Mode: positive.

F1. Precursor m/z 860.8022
mz=857.7630 int=7
mz=843.7715 int=48
mz=617.5989 int=2
mz=615.5580 int=3
mz=604.5339 int=2
mz=602.5099 int=5
mz=601.5536 int=4
mz=601.5170 int=17
mz=589.5544 int=24 "C39H73O3+"
mz=587.5394 int=83 "C39H71O3+"
mz=577.6073 int=3
mz=575.4984 int=19
mz=573.4922 int=3
mz=573.4576 int=3
mz=563.5382 int=100 "C37H71O3+"
mz=561.5237 int=51 "C37H69O3+"
mz=561.4899 int=10 "C36H65O4+"
mz=307.2995 int=3
Likely formula C55H102O5 ([M+NH4]+, ion C55H106NO5+). Likely class: Glycerolipids. (p = 0.98). Elutes at 646 s.

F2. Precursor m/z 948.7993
mz=948.8003 int=100 "C61H106NO6+ (precursor)"
mz=931.7678 int=4
mz=880.7463 int=1
mz=651.5232 int=1
mz=649.5166 int=2 "C43H69O4+"
mz=647.5005 int=3 "C43H67O4+"
mz=627.5320 int=16 "C41H71O4+"
mz=625.5215 int=1 "C41H69O4+"
mz=603.5330 int=11 "C39H71O4+"
mz=601.5156 int=1 "C39H69O4+"
mz=361.2775 int=1
mz=341.3058 int=3 "C21H41O3+"
mz=311.2390 int=1
mz=287.2348 int=1
mz=269.2252 int=1 "C20H29+"
mz=203.1796 int=1 "C15H23+"
mz=88.1131 int=1
Composition C61H106NO6+; not identified further. Likely class: Glycerolipids. (p = 1.00). Elutes at 621 s.

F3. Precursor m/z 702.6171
mz=702.6228 int=96 "C48H80NO2+ (precursor)"
mz=685.5736 int=7
mz=383.3672 int=99 "C28H47+"
mz=381.3500 int=100 "C28H45+"
mz=369.3529 int=57 "C27H45+"
mz=325.2733 int=2
mz=299.2662 int=4
mz=297.2536 int=6
mz=269.2190 int=4
mz=257.2343 int=4
mz=243.2169 int=2
mz=233.2281 int=5
mz=203.1835 int=3
mz=201.1706 int=3
mz=184.0699 int=3
mz=161.1293 int=3
mz=135.1197 int=6
mz=125.1304 int=5
cholesteryl ester; CE 21:5; C48H76O2; [M+NH4]+. Elutes at 627 s.

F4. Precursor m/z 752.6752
mz=752.6715 int=100 "C46H90NO6+ (precursor)"
mz=735.6483 int=2 "C46H87O6+ (loss of NH3)"
mz=577.5188 int=7 "C37H69O4+"
mz=563.5002 int=4 "C36H67O4+"
mz=551.4977 int=2
mz=549.4894 int=3 "C35H65O4+"
mz=537.4891 int=3 "C34H65O4+"
mz=535.4664 int=6
mz=521.4558 int=2 "C33H61O4+"
mz=509.4557 int=5 "C32H61O4+"
mz=507.4388 int=8 "C32H59O4+"
mz=495.4408 int=4 "C31H59O4+"
mz=493.4247 int=9 "C31H57O4+"
mz=481.4267 int=8 "C30H57O4+"
mz=479.4094 int=15 "C30H55O4+"
mz=467.4106 int=3 "C29H55O4+"
mz=465.4024 int=2
mz=453.3913 int=11 "C28H53O4+"
Composition C46H90NO6+; not identified further. Likely class: Glycerolipids. (p = 1.00). Elutes at 579 s.

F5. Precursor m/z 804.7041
mz=787.6854 int=22 "C50H91O6+ (loss of NH3)"
mz=786.7716 int=43
mz=601.5161 int=12 "C39H69O4+"
mz=587.5031 int=24 "C38H67O4+"
mz=575.4970 int=14
mz=573.4872 int=17 "C37H65O4+"
mz=561.4867 int=40 "C36H65O4+"
mz=559.4694 int=37 "C36H63O4+"
mz=547.4728 int=35 "C35H63O4+"
mz=545.4538 int=53 "C35H61O4+"
mz=540.5335 int=44 "C34H70NO3+"
mz=533.4557 int=41 "C34H61O4+"
mz=531.4404 int=17 "C34H59O4+"
mz=522.5228 int=100 "C34H68NO2+"
mz=519.4443 int=29 "C33H59O4+"
mz=509.4568 int=25 "C32H61O4+"
mz=507.4414 int=92 "C32H59O4+"
mz=505.4253 int=25 "C32H57O4+"
Composition C50H94NO6+; not identified further. Likely class: Glycerolipids. (p = 0.98). Elutes at 584 s.

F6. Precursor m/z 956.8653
mz=956.8636 int=100 "C61H114NO6+ (precursor)"
mz=939.8352 int=8 "C61H111O6+ (loss of NH3)"
mz=921.8248 int=1 "C61H109O5+ (loss of H2O + NH3)"
mz=683.5962 int=2 "C45H79O4+"
mz=661.6124 int=4 "C43H81O4+"
mz=659.5972 int=12 "C43H79O4+"
mz=657.5807 int=10 "C43H77O4+"
mz=655.5655 int=6 "C43H75O4+"
mz=633.5813 int=2 "C41H77O4+"
mz=631.5615 int=1
mz=629.5530 int=1 "C41H73O4+"
mz=627.5355 int=2 "C41H71O4+"
mz=607.5623 int=2 "C39H75O4+"
mz=605.5493 int=2 "C39H73O4+"
mz=603.5372 int=1 "C39H71O4+"
mz=601.5146 int=4
mz=599.5009 int=8 "C39H67O4+"
mz=573.4899 int=1 "C37H65O4+"
[M+NH4]+ of TG 58:4, C61H110O6 (rule-based lipid annotation). Elutes at 655 s.

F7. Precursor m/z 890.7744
mz=873.7433 int=40
mz=621.4872 int=3
mz=619.5303 int=2
mz=619.4774 int=4
mz=617.5124 int=70 "C39H69O5+"
mz=603.5336 int=26 "C39H71O4+"
mz=597.4874 int=7
mz=595.4714 int=10
mz=593.5104 int=7 "C37H69O5+"
mz=593.4556 int=4
mz=591.4973 int=100 "C37H67O5+"
mz=577.5175 int=52 "C37H69O4+"
mz=576.5055 int=2
mz=575.5035 int=10 "C37H67O4+"
mz=571.4692 int=22
mz=569.4547 int=5
mz=545.4548 int=3
mz=279.2292 int=2
Composition C55H104NO7+; not identified further. Likely class: Glycerolipids. (p = 0.99). Elutes at 570 s.

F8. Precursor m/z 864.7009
mz=847.7117 int=43
mz=623.5023 int=9 "C41H67O4+"
mz=621.4901 int=10 "C41H65O4+"
mz=619.4828 int=5
mz=599.5029 int=13 "C39H67O4+"
mz=597.4853 int=17 "C39H65O4+"
mz=591.4971 int=100 "C37H67O5+"
mz=577.5172 int=48 "C37H69O4+"
mz=573.4856 int=5 "C37H65O4+"
mz=571.4682 int=4 "C37H63O4+"
mz=569.4538 int=13 "C37H61O4+"
mz=567.4410 int=16 "C37H59O4+"
mz=565.4803 int=81 "C35H65O5+"
mz=551.5015 int=26 "C35H67O4+"
mz=545.4550 int=28 "C35H61O4+"
mz=543.4379 int=13 "C35H59O4+"
mz=519.4393 int=35 "C33H59O4+"
mz=337.2693 int=7
Best ion formula, uncertain: C55H94NO6+. Elutes at 568 s.

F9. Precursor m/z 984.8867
mz=984.8940 int=100 "C63H118NO6+ (precursor)"
mz=967.8686 int=6 "C63H115O6+ (loss of NH3)"
mz=899.8138 int=2
mz=713.6310 int=1
mz=711.6252 int=1 "C47H83O4+"
mz=689.6460 int=1 "C45H85O4+"
mz=687.6263 int=15 "C45H83O4+"
mz=685.6073 int=13
mz=683.5997 int=1 "C45H79O4+"
mz=661.6120 int=1 "C43H81O4+"
mz=629.5455 int=1
mz=627.5344 int=1 "C41H71O4+"
mz=603.5382 int=1 "C39H71O4+"
mz=601.5196 int=10 "C39H69O4+"
mz=599.5048 int=3 "C39H67O4+"
Likely formula C63H114O6 ([M+NH4]+, ion C63H118NO6+). Likely class: Glycerolipids. (p = 0.98). Elutes at 665 s.

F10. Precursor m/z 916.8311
mz=916.8262 int=100 "C58H110NO6+ (precursor)"
mz=913.8957 int=1
mz=899.7686 int=4
mz=898.8597 int=1
mz=636.6254 int=1
mz=629.5505 int=1
mz=619.5317 int=1
mz=617.5109 int=2 "C39H69O5+"
mz=612.6122 int=1
mz=605.5475 int=7 "C39H73O4+"
mz=603.5328 int=27 "C39H71O4+"
mz=601.5184 int=8 "C39H69O4+"
mz=577.5168 int=1
mz=575.5060 int=1
mz=264.2679 int=1
mz=88.1131 int=38
Composition C58H110NO6+; not identified further. Likely class: Glycerolipids. (p = 0.99). Elutes at 608 s.

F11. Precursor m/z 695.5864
mz=678.6180 int=1
mz=580.5381 int=41
mz=398.3815 int=1
mz=397.3801 int=1
mz=370.3541 int=100 "C20H44N5O+"
mz=369.3506 int=76
mz=327.2283 int=3
mz=259.2368 int=1
mz=257.2280 int=1
mz=243.2070 int=1
mz=229.1982 int=1
mz=215.1791 int=1
mz=175.1470 int=1
mz=161.1313 int=3
mz=147.1156 int=2
mz=135.1172 int=1
Ion C38H73F2N8O+; neutral C38H72F2N8O, RDBE 6; structure open. Elutes at 658 s.

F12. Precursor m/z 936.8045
mz=936.7992 int=100 "C60H106NO6+ (precursor)"
mz=919.7664 int=5
mz=918.8690 int=3
mz=854.7249 int=17 "C54H96NO6+ (loss of C6H10)"
mz=651.5379 int=1 "C43H71O4+"
mz=649.5153 int=4 "C43H69O4+"
mz=639.5339 int=2 "C42H71O4+"
mz=637.5174 int=4 "C42H69O4+"
mz=632.6275 int=1
mz=623.5020 int=1 "C41H67O4+"
mz=615.5276 int=3
mz=603.5402 int=1
mz=591.5368 int=11 "C38H71O4+"
mz=589.5161 int=10 "C38H69O4+"
mz=577.5104 int=2
mz=575.4999 int=1 "C37H67O4+"
mz=339.2911 int=1
mz=311.2384 int=1 "C22H31O+"
Composition C60H106NO6+; not identified further. Likely class: Glycerolipids. (p = 0.99). Elutes at 619 s.

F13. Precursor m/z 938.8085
mz=935.7728 int=5
mz=923.7130 int=5
mz=921.7532 int=44
mz=665.5284 int=5
mz=651.5472 int=4
mz=639.4986 int=12 "C41H67O5+"
mz=629.5493 int=16 "C41H73O4+"
mz=627.5342 int=100 "C41H71O4+"
mz=625.5169 int=37 "C41H69O4+"
mz=623.5051 int=13 "C41H67O4+"
mz=617.5027 int=7
mz=603.5291 int=87
mz=601.5192 int=24 "C39H69O4+"
mz=577.5166 int=34 "C37H69O4+"
mz=575.5143 int=5
mz=549.4872 int=13 "C35H65O4+"
mz=339.2908 int=6 "C21H39O3+"
mz=88.1130 int=33
Composition C60H108NO6+; not identified further. Likely class: Glycerolipids. (p = 0.98). Elutes at 591 s.

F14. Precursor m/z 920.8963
mz=920.8993 int=100 "C59H118NO5+ (precursor)"
mz=903.8768 int=13 "C59H115O5+ (loss of NH3)"
mz=903.7432 int=3
mz=885.9155 int=1
mz=860.9571 int=2
mz=835.6534 int=3
mz=675.6679 int=6 "C45H87O3+"
mz=649.6489 int=7 "C43H85O3+"
mz=647.6332 int=79 "C43H83O3+"
mz=623.5792 int=2
mz=623.4944 int=2
mz=621.6196 int=52 "C41H81O3+"
mz=619.5973 int=4
mz=599.5085 int=2
mz=577.5176 int=12
mz=575.5148 int=2
mz=575.4858 int=2
mz=549.4732 int=2
Best ion formula, uncertain: C59H118NO5+. Elutes at 703 s.

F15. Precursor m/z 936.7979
mz=933.7587 int=1
mz=919.7328 int=29
mz=901.7236 int=2
mz=649.5166 int=1
mz=639.4976 int=1
mz=637.4866 int=2
mz=627.5298 int=4
mz=625.5171 int=100 "C41H69O4+"
mz=623.4976 int=11
mz=621.4890 int=1
mz=615.4908 int=9
mz=613.4804 int=1
mz=601.5159 int=13 "C39H69O4+"
mz=599.4935 int=1
mz=575.4985 int=3
mz=339.2863 int=6
mz=337.2730 int=1
mz=88.1128 int=2
triacylglycerol; TG 57:7; C60H102O6; [M+NH4]+. Elutes at 580 s.

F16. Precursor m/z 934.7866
mz=934.7873 int=100 "C60H104NO6+ (precursor)"
mz=917.7571 int=5 "C60H101O6+ (loss of NH3)"
mz=916.8416 int=16
mz=852.7133 int=7 "C54H94NO6+ (loss of C6H10)"
mz=649.5157 int=3 "C43H69O4+"
mz=647.5070 int=3 "C43H67O4+"
mz=637.5204 int=3 "C42H69O4+"
mz=635.5007 int=3 "C42H67O4+"
mz=613.5168 int=2 "C40H69O4+"
mz=612.6061 int=3 "C42H78NO+"
mz=606.6168 int=2 "C40H80NO2+"
mz=589.5173 int=21 "C38H69O4+"
mz=587.5020 int=2 "C38H67O4+"
mz=575.4948 int=1
mz=337.2809 int=1
mz=311.2370 int=1 "C22H31O+"
mz=293.2241 int=1
mz=264.2673 int=2 "C18H34N+"
Composition C60H104NO6+; not identified further. Likely class: Glycerolipids. (p = 0.99). Elutes at 608 s.

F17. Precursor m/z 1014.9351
mz=1014.9401 int=100 "C65H124NO6+ (precursor)"
mz=1011.6924 int=1
mz=997.9205 int=3 "C65H121O6+ (loss of NH3)"
mz=997.0027 int=1
mz=743.6934 int=1 "C49H91O4+"
mz=741.6749 int=1 "C49H89O4+"
mz=717.6735 int=12 "C47H89O4+"
mz=715.6577 int=15 "C47H87O4+"
mz=713.6376 int=1
mz=691.6667 int=1
mz=689.6375 int=1
mz=657.5764 int=1
mz=629.5515 int=2 "C41H73O4+"
mz=603.5328 int=2 "C39H71O4+"
mz=601.5186 int=10 "C39H69O4+"
mz=577.5200 int=1 "C37H69O4+"
mz=575.5034 int=1 "C37H67O4+"
[M+NH4]+ of TG 62:3, C65H120O6 (rule-based lipid annotation). Elutes at 696 s.

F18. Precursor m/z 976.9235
mz=976.9266 int=100 "C62H122NO6+ (precursor)"
mz=959.9175 int=1
mz=731.6864 int=1 "C48H91O4+"
mz=705.6835 int=2
mz=705.6583 int=1
mz=703.6571 int=15 "C46H87O4+"
mz=691.6804 int=1
mz=689.6447 int=3 "C45H85O4+"
mz=677.6419 int=15 "C44H85O4+"
mz=675.6249 int=5 "C44H83O4+"
mz=605.5566 int=3
mz=591.5306 int=2 "C38H71O4+"
mz=577.5182 int=11 "C37H69O4+"
mz=563.5039 int=1 "C36H67O4+"
mz=549.4872 int=1 "C35H65O4+"
triacylglycerol; TG 59:1; C62H118O6; [M+NH4]+. Elutes at 698 s.

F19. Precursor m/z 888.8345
mz=871.8154 int=27 "C57H107O5+ (loss of NH3)"
mz=643.6041 int=4 "C43H79O3+"
mz=617.5860 int=17 "C41H77O3+"
mz=615.5685 int=31 "C41H75O3+"
mz=603.5339 int=16 "C39H71O4+"
mz=601.5180 int=27
mz=591.5693 int=92 "C39H75O3+"
mz=589.5519 int=100 "C39H73O3+"
mz=587.5280 int=9
mz=575.5047 int=6 "C37H67O4+"
Best ion formula, uncertain: C57H110NO5+. Elutes at 659 s.

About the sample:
Method: reversed-phase LC-MS QTOF positive mode
Run type: pooled QC
Data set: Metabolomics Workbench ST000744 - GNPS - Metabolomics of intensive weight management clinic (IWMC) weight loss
